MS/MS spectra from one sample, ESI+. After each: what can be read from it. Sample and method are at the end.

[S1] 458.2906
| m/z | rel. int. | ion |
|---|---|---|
| 458.291 | 3 | C27H40NO5+ (precursor) |
| 441.283 | 19 |  |
| 440.280 | 100 | C27H38NO4+ (loss of H2O) |
| 439.266 | 2 |  |
| 423.276 | 3 |  |
| 422.269 | 26 | C27H36NO3+ (loss of 2 H2O) |
| 404.258 | 2 |  |
| 376.265 | 5 | C26H34NO+ (loss of CH6O4) |
| 320.222 | 3 |  |
| 284.129 | 6 | C17H18NO3+ |
| 272.237 | 3 |  |
| 264.232 | 5 | C17H30NO+ |
| 263.225 | 8 |  |
| 246.222 | 6 | C17H28N+ |
| 245.214 | 2 |  |
| 211.225 | 2 |  |
| 210.222 | 10 | C14H28N+ |
| 189.055 | 4 | C11H9O3+ |
| 178.123 | 3 |  |
| 145.065 | 2 |  |
| 107.049 | 8 | C7H7O+ |
ID: Composition C27H40NO5+; not identified further. Eluted at 4.9 min.

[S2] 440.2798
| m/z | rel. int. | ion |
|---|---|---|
| 440.280 | 100 | C27H38NO4+ (precursor) |
| 423.274 | 6 |  |
| 422.270 | 28 | C27H36NO3+ (loss of H2O) |
| 417.962 | 1 |  |
| 404.259 | 2 | C27H34NO2+ (loss of 2 H2O) |
| 394.275 | 2 | C26H36NO2+ (loss of CH2O2) |
| 378.278 | 1 | C26H36NO+ (loss of CH2O3) |
| 328.228 | 3 | C21H30NO2+ |
| 316.227 | 1 | C20H30NO2+ |
| 302.212 | 2 | C19H28NO2+ |
| 284.202 | 1 | C19H26NO+ |
| 273.241 | 1 |  |
| 272.237 | 11 | C19H30N+ |
| 264.231 | 2 |  |
| 263.225 | 3 | C17H29NO+• |
| 246.222 | 8 | C17H28N+ |
| 245.214 | 4 | C17H27N+• |
| 237.109 | 1 |  |
| 210.222 | 1 | C14H28N+ |
| 161.120 | 1 |  |
| 123.042 | 2 |  |
| 107.049 | 3 | C7H7O+ |
ID: Composition C27H38NO4+; not identified further. Eluted at 4.9 min.

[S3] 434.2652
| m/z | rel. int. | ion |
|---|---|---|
| 303.171 | 11 | C17H23N2O3+ |
| 287.197 | 5 | C14H27N2O4+ |
| 285.160 | 5 | C17H21N2O2+ |
| 276.179 | 10 |  |
| 275.176 | 94 | C16H23N2O2+ |
| 257.165 | 18 | C16H21N2O+ |
| 247.181 | 3 |  |
| 245.187 | 11 | C12H25N2O3+ |
| 229.170 | 13 | C15H21N2+ |
| 163.095 | 7 |  |
| 162.092 | 100 | C10H12NO+ |
| 144.081 | 4 |  |
| 134.097 | 3 |  |
| 132.102 | 2 |  |
| 128.107 | 8 | C7H14NO+ |
| 123.080 | 3 |  |
| 121.084 | 3 |  |
| 120.081 | 51 | C8H10N+ |
ID: Ion C23H36N3O5+, likely [M+H]+ of C23H35N3O5; structure open. Eluted at 5.1 min.

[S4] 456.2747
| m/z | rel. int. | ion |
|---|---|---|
| 456.275 | 100 | C27H38NO5+ (precursor) |
| 439.269 | 5 |  |
| 438.264 | 46 | C27H36NO4+ (loss of H2O) |
| 421.257 | 3 |  |
| 420.253 | 11 | C27H34NO3+ (loss of 2 H2O) |
| 410.269 | 3 | C26H36NO3+ (loss of CH2O2) |
| 392.259 | 5 | C26H34NO2+ (loss of CH2O2 + H2O) |
| 332.223 | 7 | C20H30NO3+ |
| 318.207 | 2 | C19H28NO3+ |
| 314.212 | 2 | C20H28NO2+ |
| 288.233 | 3 | C19H30NO+ |
| 280.228 | 7 | C17H30NO2+ |
| 262.217 | 3 | C17H28NO+ |
| 260.128 | 4 | C15H18NO3+ |
| 242.118 | 4 | C15H16NO2+ |
| 240.102 | 4 | C15H14NO2+ |
| 214.123 | 8 | C14H16NO+ |
| 197.154 | 2 | C12H21O2+ |
| 148.076 | 3 | C9H10NO+ |
| 123.080 | 2 | C8H11O+ |
| 123.042 | 3 |  |
| 107.049 | 6 | C7H7O+ |
ID: Composition C27H38NO5+; not identified further. Eluted at 5.1 min.

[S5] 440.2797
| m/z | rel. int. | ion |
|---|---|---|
| 440.280 | 55 | C27H38NO4+ (precursor) |
| 423.273 | 20 |  |
| 422.269 | 100 | C27H36NO3+ (loss of H2O) |
| 404.260 | 4 | C27H34NO2+ (loss of 2 H2O) |
| 378.279 | 2 |  |
| 376.264 | 9 | C26H34NO+ (loss of CH2O2 + H2O) |
ID: Composition C27H38NO4+; not identified further. Eluted at 5.2 min.

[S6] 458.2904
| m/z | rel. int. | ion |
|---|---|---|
| 458.290 | 21 | C27H40NO5+ (precursor) |
| 441.283 | 17 |  |
| 440.280 | 100 | C27H38NO4+ (loss of H2O) |
| 423.273 | 8 |  |
| 423.253 | 7 | C27H35O4+ (loss of H2O + NH3) |
| 422.269 | 60 | C27H36NO3+ (loss of 2 H2O) |
| 412.285 | 8 | C26H38NO3+ (loss of CH2O2) |
| 404.259 | 5 | C27H34NO2+ (loss of 3 H2O) |
| 394.274 | 3 |  |
| 379.264 | 3 |  |
| 378.279 | 5 | C26H36NO+ (loss of CH4O4) |
| 376.264 | 4 |  |
| 302.212 | 8 | C19H28NO2+ |
| 264.232 | 7 | C17H30NO+ |
| 263.225 | 18 | C17H29NO+• |
| 247.206 | 8 | C17H27O+ |
| 246.222 | 19 | C17H28N+ |
| 245.214 | 14 | C17H27N+• |
| 178.123 | 5 | C11H16NO+ |
| 177.055 | 5 | C10H9O3+ |
| 161.120 | 8 |  |
| 107.049 | 4 |  |
ID: Composition C27H40NO5+; not identified further. Eluted at 5.3 min.

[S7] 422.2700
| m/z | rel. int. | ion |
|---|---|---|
| 422.270 | 100 | C27H36NO3+ (precursor) |
| 404.259 | 12 | C27H34NO2+ (loss of H2O) |
| 404.198 | 3 |  |
| 377.268 | 3 |  |
| 376.264 | 21 | C26H34NO+ (loss of CH2O2) |
| 302.212 | 3 | C19H28NO2+ |
| 280.145 | 3 |  |
| 278.155 | 4 | C19H20NO+ |
| 275.139 | 6 |  |
| 266.118 | 3 | C17H16NO2+ |
| 246.221 | 3 | C17H28N+ |
| 245.214 | 4 | C17H27N+• |
| 169.086 | 3 | C9H13O3+ |
| 161.120 | 2 | C11H15N+• |
| 157.086 | 4 | C8H13O3+ |
| 153.092 | 3 | C9H13O2+ |
| 130.065 | 5 | C9H8N+ |
| 123.080 | 10 | C8H11O+ |
| 115.076 | 6 | C6H11O2+ |
| 113.060 | 6 | C6H9O2+ |
| 107.049 | 3 | C7H7O+ |
| 101.060 | 3 | C5H9O2+ |
ID: Best ion formula, uncertain: C27H36NO3+. Eluted at 5.3 min.

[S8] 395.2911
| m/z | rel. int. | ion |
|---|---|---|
| 395.291 | 9 | C22H39N2O4+ (precursor) |
| 378.283 | 16 |  |
| 377.280 | 100 | C22H37N2O3+ (loss of H2O) |
| 267.170 | 9 | C14H23N2O3+ |
| 246.186 | 10 | C16H24NO+ |
| 220.206 | 8 | C15H26N+ |
| 218.191 | 10 | C15H24N+ |
| 136.076 | 11 | C8H10NO+ |
ID: Composition C22H39N2O4+; not identified further. Class: Carboxylic acids and derivatives. Eluted at 5.3 min.

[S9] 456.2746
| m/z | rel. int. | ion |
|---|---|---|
| 456.275 | 100 | C27H38NO5+ (precursor) |
| 439.267 | 6 |  |
| 438.264 | 40 | C27H36NO4+ (loss of H2O) |
| 428.280 | 4 | C26H38NO4+ (loss of CO) |
| 420.254 | 15 | C27H34NO3+ (loss of 2 H2O) |
| 412.285 | 5 | C26H38NO3+ (loss of CO2) |
| 410.269 | 7 | C26H36NO3+ (loss of CH2O2) |
| 394.275 | 13 | C26H36NO2+ (loss of CH2O3) |
| 392.259 | 4 | C26H34NO2+ (loss of CH2O2 + H2O) |
| 332.222 | 8 | C20H30NO3+ |
| 314.212 | 11 | C20H28NO2+ |
| 290.211 | 4 | C18H28NO2+ |
| 280.227 | 9 | C17H30NO2+ |
| 274.217 | 4 | C18H28NO+ |
| 272.237 | 4 | C19H30N+ |
| 264.233 | 10 | C17H30NO+ |
| 262.217 | 8 | C17H28NO+ |
| 246.222 | 36 | C17H28N+ |
| 222.186 | 4 | C14H24NO+ |
| 214.123 | 9 | C14H16NO+ |
| 148.112 | 4 | C10H14N+ |
| 107.049 | 10 | C7H7O+ |
ID: Composition C27H38NO5+; not identified further. Eluted at 5.3 min.

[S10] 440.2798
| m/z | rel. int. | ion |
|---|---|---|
| 440.280 | 100 | C27H38NO4+ (precursor) |
| 423.273 | 10 |  |
| 422.269 | 47 | C27H36NO3+ (loss of H2O) |
| 412.285 | 9 | C26H38NO3+ (loss of CO) |
| 404.259 | 5 | C27H34NO2+ (loss of 2 H2O) |
| 394.275 | 3 | C26H36NO2+ (loss of CH2O2) |
| 378.280 | 5 | C26H36NO+ (loss of CH2O3) |
| 376.264 | 5 | C26H34NO+ (loss of CH2O2 + H2O) |
| 316.227 | 3 | C20H30NO2+ |
| 302.212 | 7 | C19H28NO2+ |
| 284.201 | 3 | C19H26NO+ |
| 264.231 | 3 |  |
| 263.225 | 14 | C17H29NO+• |
| 258.222 | 2 |  |
| 247.225 | 2 |  |
| 246.222 | 17 | C17H28N+ |
| 245.214 | 11 | C17H27N+• |
| 178.123 | 7 | C11H16NO+ |
| 164.107 | 4 | C10H14NO+ |
| 161.120 | 8 | C11H15N+• |
| 160.112 | 3 | C11H14N+ |
| 107.049 | 3 | C7H7O+ |
ID: Composition C27H38NO4+; not identified further. Class: Carboxylic acids and derivatives. Eluted at 5.3 min.

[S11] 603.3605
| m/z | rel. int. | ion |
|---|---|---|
| 372.221 | 4 |  |
| 371.218 | 23 | C18H31N2O6+ |
| 348.177 | 3 |  |
| 330.166 | 32 | C14H24N3O6+ |
| 312.156 | 4 | C14H22N3O5+ |
| 284.161 | 9 | C13H22N3O4+ |
| 257.195 | 6 |  |
| 256.191 | 70 | C14H26NO3+ |
| 243.134 | 4 |  |
| 238.180 | 3 |  |
| 233.150 | 18 | C10H21N2O4+ |
| 229.200 | 7 |  |
| 229.118 | 7 | C10H17N2O4+ |
| 228.196 | 100 | C13H26NO2+ |
| 217.082 | 41 | C8H13N2O5+ |
| 215.139 | 11 | C10H19N2O3+ |
| 210.185 | 3 |  |
| 199.071 | 4 | C8H11N2O4+ |
| 189.087 | 38 | C7H13N2O4+ |
| 171.077 | 11 | C7H11N2O3+ |
| 144.066 | 5 | C6H10NO3+ |
| 132.102 | 9 | C6H14NO2+ |
ID: Ion C28H51N4O10+, likely [M+H]+ of C28H50N4O10; structure open. Eluted at 5.4 min.

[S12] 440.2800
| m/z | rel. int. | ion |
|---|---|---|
| 440.280 | 100 | C27H38NO4+ (precursor) |
| 423.273 | 5 |  |
| 422.269 | 26 | C27H36NO3+ (loss of H2O) |
| 412.285 | 6 | C26H38NO3+ (loss of CO) |
| 404.259 | 4 | C27H34NO2+ (loss of 2 H2O) |
| 396.290 | 3 | C26H38NO2+ (loss of CO2) |
| 394.275 | 2 | C26H36NO2+ (loss of CH2O2) |
| 378.280 | 4 | C26H36NO+ (loss of CH2O3) |
| 377.267 | 2 |  |
| 376.264 | 9 | C26H34NO+ (loss of CH2O2 + H2O) |
| 303.215 | 2 |  |
| 302.212 | 12 | C19H28NO2+ |
| 284.201 | 8 | C19H26NO+ |
| 264.230 | 4 |  |
| 263.225 | 25 | C17H29NO+• |
| 246.222 | 13 | C17H28N+ |
| 245.214 | 6 | C17H27N+• |
| 178.123 | 14 | C11H16NO+ |
| 165.115 | 3 | C10H15NO+• |
| 164.107 | 2 | C10H14NO+ |
| 161.120 | 4 | C11H15N+• |
| 160.112 | 2 | C11H14N+ |
ID: Composition C27H38NO4+; not identified further. Class: Carboxylic acids and derivatives. Eluted at 5.4 min.

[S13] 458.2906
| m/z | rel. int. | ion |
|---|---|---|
| 458.291 | 20 | C27H40NO5+ (precursor) |
| 441.283 | 19 |  |
| 440.280 | 100 | C27H38NO4+ (loss of H2O) |
| 423.274 | 7 |  |
| 423.249 | 11 |  |
| 422.269 | 61 | C27H36NO3+ (loss of 2 H2O) |
| 412.285 | 9 | C26H38NO3+ (loss of CH2O2) |
| 404.259 | 6 | C27H34NO2+ (loss of 3 H2O) |
| 378.279 | 4 |  |
| 377.247 | 4 | C26H33O2+ (loss of CH7NO3) |
| 376.264 | 4 | C26H34NO+ (loss of CH6O4) |
| 302.212 | 7 | C19H28NO2+ |
| 264.232 | 7 | C17H30NO+ |
| 263.225 | 15 | C17H29NO+• |
| 247.206 | 8 | C17H27O+ |
| 246.222 | 17 | C17H28N+ |
| 246.199 | 3 |  |
| 245.214 | 13 | C17H27N+• |
| 178.123 | 4 | C11H16NO+ |
| 177.055 | 6 | C10H9O3+ |
| 161.120 | 6 |  |
| 107.049 | 5 | C7H7O+ |
ID: Composition C27H40NO5+; not identified further. Eluted at 5.5 min.

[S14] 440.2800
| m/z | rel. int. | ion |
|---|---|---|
| 440.280 | 100 | C27H38NO4+ (precursor) |
| 423.274 | 6 |  |
| 422.269 | 31 | C27H36NO3+ (loss of H2O) |
| 413.288 | 6 |  |
| 412.285 | 30 | C26H38NO3+ (loss of CO) |
| 404.259 | 5 | C27H34NO2+ (loss of 2 H2O) |
| 394.274 | 4 | C26H36NO2+ (loss of CH2O2) |
| 378.279 | 4 | C26H36NO+ (loss of CH2O3) |
| 376.264 | 5 | C26H34NO+ (loss of CH2O2 + H2O) |
| 320.222 | 6 | C19H30NO3+ |
| 302.212 | 10 | C19H28NO2+ |
| 284.201 | 4 | C19H26NO+ |
| 264.231 | 11 |  |
| 263.225 | 54 | C17H29NO+• |
| 246.222 | 21 | C17H28N+ |
| 245.214 | 11 | C17H27N+• |
| 178.123 | 29 | C11H16NO+ |
| 177.055 | 4 | C10H9O3+ |
| 165.115 | 4 |  |
| 164.107 | 6 | C10H14NO+ |
| 161.120 | 6 | C11H15N+• |
| 107.049 | 4 | C7H7O+ |
ID: Composition C27H38NO4+; not identified further. Class: Carboxylic acids and derivatives. Eluted at 5.5 min.

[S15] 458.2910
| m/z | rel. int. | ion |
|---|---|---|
| 458.290 | 29 | C27H40NO5+ (precursor) |
| 441.283 | 20 |  |
| 440.280 | 100 | C27H38NO4+ (loss of H2O) |
| 439.269 | 8 |  |
| 423.274 | 6 |  |
| 423.251 | 20 |  |
| 422.269 | 74 | C27H36NO3+ (loss of 2 H2O) |
| 412.284 | 7 | C26H38NO3+ (loss of CH2O2) |
| 404.259 | 7 | C27H34NO2+ (loss of 3 H2O) |
| 378.279 | 5 | C26H36NO+ (loss of CH4O4) |
| 377.247 | 6 | C26H33O2+ (loss of CH7NO3) |
| 376.264 | 5 | C26H34NO+ (loss of CH6O4) |
| 264.232 | 10 | C17H30NO+ |
| 263.225 | 11 | C17H29NO+• |
| 247.206 | 11 | C17H27O+ |
| 246.222 | 18 | C17H28N+ |
| 246.198 | 7 |  |
| 245.214 | 10 | C17H27N+• |
| 177.055 | 6 | C10H9O3+ |
| 161.120 | 10 |  |
| 123.042 | 5 |  |
| 107.049 | 8 | C7H7O+ |
ID: Composition C27H40NO5+; not identified further. Eluted at 5.5 min.

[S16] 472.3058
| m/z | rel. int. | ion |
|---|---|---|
| 472.305 | 3 | C28H42NO5+ (precursor) |
| 455.297 | 6 |  |
| 454.295 | 32 | C28H40NO4+ (loss of H2O) |
| 454.260 | 3 |  |
| 441.283 | 17 |  |
| 440.280 | 100 | C27H38NO4+ (loss of CH4O) |
| 436.285 | 2 |  |
| 425.269 | 3 |  |
| 423.273 | 4 |  |
| 422.269 | 33 | C27H36NO3+ (loss of CH6O2) |
| 404.258 | 4 | C27H34NO2+ (loss of CH8O3) |
| 376.263 | 5 | C26H34NO+ (loss of C2H8O4) |
| 247.206 | 4 |  |
| 246.222 | 5 | C17H28N+ |
| 245.214 | 3 |  |
| 123.080 | 3 |  |
| 107.049 | 2 |  |
ID: Composition C28H42NO5+; not identified further. Eluted at 5.6 min.

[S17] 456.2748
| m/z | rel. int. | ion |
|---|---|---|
| 456.275 | 81 | C27H38NO5+ (precursor) |
| 439.268 | 15 |  |
| 438.264 | 100 | C27H36NO4+ (loss of H2O) |
| 421.258 | 7 |  |
| 420.254 | 51 | C27H34NO3+ (loss of 2 H2O) |
| 410.269 | 7 | C26H36NO3+ (loss of CH2O2) |
| 402.243 | 5 | C27H32NO2+ (loss of 3 H2O) |
| 394.274 | 8 | C26H36NO2+ (loss of CH2O3) |
| 392.259 | 8 | C26H34NO2+ (loss of CH2O2 + H2O) |
| 376.264 | 12 | C26H34NO+ (loss of CH4O4) |
| 314.212 | 4 | C20H28NO2+ |
| 282.113 | 3 |  |
| 248.201 | 5 | C16H26NO+ |
| 246.222 | 8 | C17H28N+ |
| 242.118 | 3 |  |
| 222.186 | 9 | C14H24NO+ |
| 217.087 | 4 |  |
| 214.123 | 12 | C14H16NO+ |
| 148.076 | 3 |  |
| 123.042 | 3 |  |
| 121.028 | 4 |  |
| 107.049 | 10 | C7H7O+ |
ID: Composition C27H38NO5+; not identified further. Eluted at 5.6 min.

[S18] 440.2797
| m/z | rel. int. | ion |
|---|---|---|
| 440.280 | 100 | C27H38NO4+ (precursor) |
| 423.273 | 8 |  |
| 422.269 | 41 | C27H36NO3+ (loss of H2O) |
| 412.284 | 3 | C26H38NO3+ (loss of CO) |
| 404.259 | 6 | C27H34NO2+ (loss of 2 H2O) |
| 394.275 | 4 | C26H36NO2+ (loss of CH2O2) |
| 378.280 | 14 | C26H36NO+ (loss of CH2O3) |
| 376.264 | 8 | C26H34NO+ (loss of CH2O2 + H2O) |
| 302.212 | 9 | C19H28NO2+ |
| 284.201 | 8 | C19H26NO+ |
| 264.232 | 8 | C17H30NO+ |
| 263.225 | 6 | C17H29NO+• |
| 258.222 | 2 | C18H28N+ |
| 247.225 | 2 |  |
| 246.222 | 20 | C17H28N+ |
| 245.214 | 7 | C17H27N+• |
| 178.123 | 4 | C11H16NO+ |
| 177.055 | 4 | C10H9O3+ |
| 165.115 | 3 |  |
| 161.120 | 3 |  |
| 160.112 | 3 | C11H14N+ |
| 107.049 | 2 | C7H7O+ |
ID: Composition C27H38NO4+; not identified further. Class: Carboxylic acids and derivatives. Eluted at 5.7 min.

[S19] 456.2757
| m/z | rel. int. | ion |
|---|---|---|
| 456.275 | 76 | C27H38NO5+ (precursor) |
| 439.268 | 14 |  |
| 438.264 | 100 | C27H36NO4+ (loss of H2O) |
| 420.254 | 19 | C27H34NO3+ (loss of 2 H2O) |
| 410.270 | 4 | C26H36NO3+ (loss of CH2O2) |
| 394.274 | 20 | C26H36NO2+ (loss of CH2O3) |
| 393.264 | 4 |  |
| 392.259 | 29 | C26H34NO2+ (loss of CH2O2 + H2O) |
| 364.263 | 8 | C25H34NO+ (loss of C2H4O4) |
| 280.145 | 4 |  |
| 270.113 | 14 | C16H16NO3+ |
| 260.201 | 5 | C17H26NO+ |
| 258.222 | 7 | C18H28N+ |
| 246.222 | 18 | C17H28N+ |
| 242.118 | 13 | C15H16NO2+ |
| 222.186 | 5 | C14H24NO+ |
| 176.071 | 7 | C10H10NO2+ |
| 128.071 | 4 | C6H10NO2+ |
| 123.081 | 4 | C8H11O+ |
| 123.042 | 4 |  |
| 114.055 | 9 | C5H8NO2+ |
| 107.049 | 9 | C7H7O+ |
ID: Composition C27H38NO5+; not identified further. Eluted at 5.8 min.

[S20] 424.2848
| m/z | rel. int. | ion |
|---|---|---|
| 424.285 | 100 | C27H38NO3+ (precursor) |
| 407.278 | 4 |  |
| 406.275 | 24 | C27H36NO2+ (loss of H2O) |
| 396.291 | 4 | C26H38NO2+ (loss of CO) |
| 388.264 | 4 | C27H34NO+ (loss of 2 H2O) |
| 378.280 | 2 | C26H36NO+ (loss of CH2O2) |
| 362.284 | 3 | C26H36N+ (loss of CH2O3) |
| 360.269 | 2 | C26H34N+ (loss of CH2O2 + H2O) |
| 302.213 | 2 | C19H28NO2+ |
| 295.152 | 1 |  |
| 284.201 | 1 | C19H26NO+ |
| 263.225 | 3 | C17H29NO+• |
| 246.221 | 2 | C17H28N+ |
| 245.214 | 5 | C17H27N+• |
| 181.084 | 2 |  |
| 178.123 | 1 | C11H16NO+ |
| 161.120 | 3 | C11H15N+• |
| 160.113 | 1 | C11H14N+ |
| 137.058 | 1 |  |
| 123.081 | 1 |  |
| 123.042 | 2 |  |
| 115.076 | 1 |  |
ID: Best ion formula, uncertain: C27H38NO3+. Eluted at 5.9 min.

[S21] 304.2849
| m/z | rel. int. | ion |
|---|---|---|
| 304.285 | 100 | C17H38NO3+ (precursor) |
| 286.201 | 1 |  |
| 263.126 | 1 |  |
| 256.264 | 2 |  |
| 132.102 | 1 |  |
| 122.081 | 48 | C4H12NO3+ |
| 118.086 | 2 | C5H12NO2+ |
ID: Composition C17H38NO3+; not identified further. Class: Organonitrogen compounds. Eluted at 6.0 min.

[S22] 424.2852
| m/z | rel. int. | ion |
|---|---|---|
| 424.285 | 100 | C27H38NO3+ (precursor) |
| 407.280 | 13 |  |
| 407.260 | 2 |  |
| 406.275 | 79 | C27H36NO2+ (loss of H2O) |
| 388.264 | 17 | C27H34NO+ (loss of 2 H2O) |
| 362.285 | 3 |  |
| 361.273 | 14 |  |
| 361.253 | 3 |  |
| 360.269 | 85 | C26H34N+ (loss of CH2O2 + H2O) |
| 295.152 | 4 |  |
| 268.134 | 3 | C17H18NO2+ |
| 263.225 | 3 |  |
| 262.159 | 2 |  |
| 245.214 | 5 |  |
| 237.110 | 3 |  |
| 216.102 | 5 | C13H14NO2+ |
| 193.084 | 3 |  |
| 181.084 | 3 |  |
| 123.080 | 3 |  |
| 123.042 | 6 |  |
| 113.060 | 2 |  |
| 101.060 | 3 |  |
ID: Best ion formula, uncertain: C27H38NO3+. Eluted at 6.1 min.

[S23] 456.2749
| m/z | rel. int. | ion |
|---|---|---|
| 456.276 | 100 | C27H38NO5+ (precursor) |
| 438.264 | 36 | C27H36NO4+ (loss of H2O) |
| 420.255 | 8 | C27H34NO3+ (loss of 2 H2O) |
| 410.269 | 6 | C26H36NO3+ (loss of CH2O2) |
| 392.258 | 7 | C26H34NO2+ (loss of CH2O2 + H2O) |
| 353.212 | 5 | C23H29O3+ |
| 325.217 | 13 | C22H29O2+ |
| 280.227 | 9 | C17H30NO2+ |
| 262.217 | 46 | C17H28NO+ |
| 260.128 | 63 | C15H18NO3+ |
| 243.121 | 8 |  |
| 242.118 | 79 | C15H16NO2+ |
| 214.123 | 8 | C14H16NO+ |
| 197.154 | 23 | C12H21O2+ |
| 177.055 | 7 | C10H9O3+ |
| 148.076 | 45 | C9H10NO+ |
| 137.133 | 23 | C10H17+ |
| 137.057 | 22 |  |
| 123.081 | 5 | C8H11O+ |
| 123.042 | 15 |  |
| 121.062 | 6 |  |
| 107.049 | 7 | C7H7O+ |
ID: Composition C27H38NO5+; not identified further. Eluted at 6.5 min.

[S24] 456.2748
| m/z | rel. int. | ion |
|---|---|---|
| 456.275 | 100 | C27H38NO5+ (precursor) |
| 438.264 | 12 | C27H36NO4+ (loss of H2O) |
| 410.269 | 6 | C26H36NO3+ (loss of CH2O2) |
| 343.227 | 11 | C22H31O3+ |
| 325.217 | 19 | C22H29O2+ |
| 283.206 | 5 | C20H27O+ |
| 264.196 | 6 | C16H26NO2+ |
| 262.217 | 32 | C17H28NO+ |
| 260.129 | 5 | C15H18NO3+ |
| 242.118 | 16 | C15H16NO2+ |
| 215.107 | 7 | C14H15O2+ |
| 214.123 | 9 | C14H16NO+ |
| 197.154 | 11 | C12H21O2+ |
| 177.055 | 11 | C10H9O3+ |
| 149.060 | 6 | C9H9O2+ |
| 147.044 | 6 | C9H7O2+ |
| 137.133 | 9 | C10H17+ |
| 137.057 | 3 |  |
| 133.065 | 9 | C9H9O+ |
| 131.049 | 7 | C9H7O+ |
| 122.060 | 24 | C7H8NO+ |
| 107.049 | 9 | C7H7O+ |
ID: Composition C27H38NO5+; not identified further. Eluted at 6.7 min.

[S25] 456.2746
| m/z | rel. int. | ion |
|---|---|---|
| 456.275 | 12 | C27H38NO5+ (precursor) |
| 438.264 | 4 |  |
| 318.207 | 2 |  |
| 280.227 | 7 | C17H30NO2+ |
| 263.220 | 2 |  |
| 262.217 | 25 | C17H28NO+ |
| 261.132 | 8 |  |
| 260.128 | 100 | C15H18NO3+ |
| 242.118 | 6 | C15H16NO2+ |
| 214.123 | 7 | C14H16NO+ |
| 197.154 | 16 | C12H21O2+ |
| 177.055 | 8 | C10H9O3+ |
| 161.133 | 3 |  |
| 149.060 | 2 |  |
| 148.076 | 3 |  |
| 140.071 | 10 | C7H10NO2+ |
| 137.133 | 15 | C10H17+ |
| 131.049 | 3 |  |
ID: Composition C27H38NO5+; not identified further. Eluted at 6.8 min.

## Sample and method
Species: Pseudomonas sp. GM24
Acquired on: Q Exactive
This injection: material: culture supernatant; medium: R2A; extract: methanol-water (1:1); method: C18 reverse phase, positive mode, Q Exactive; strain: Pseudomonas sp. GM24
Study: Populus trees 153 microbial isolates
MassIVE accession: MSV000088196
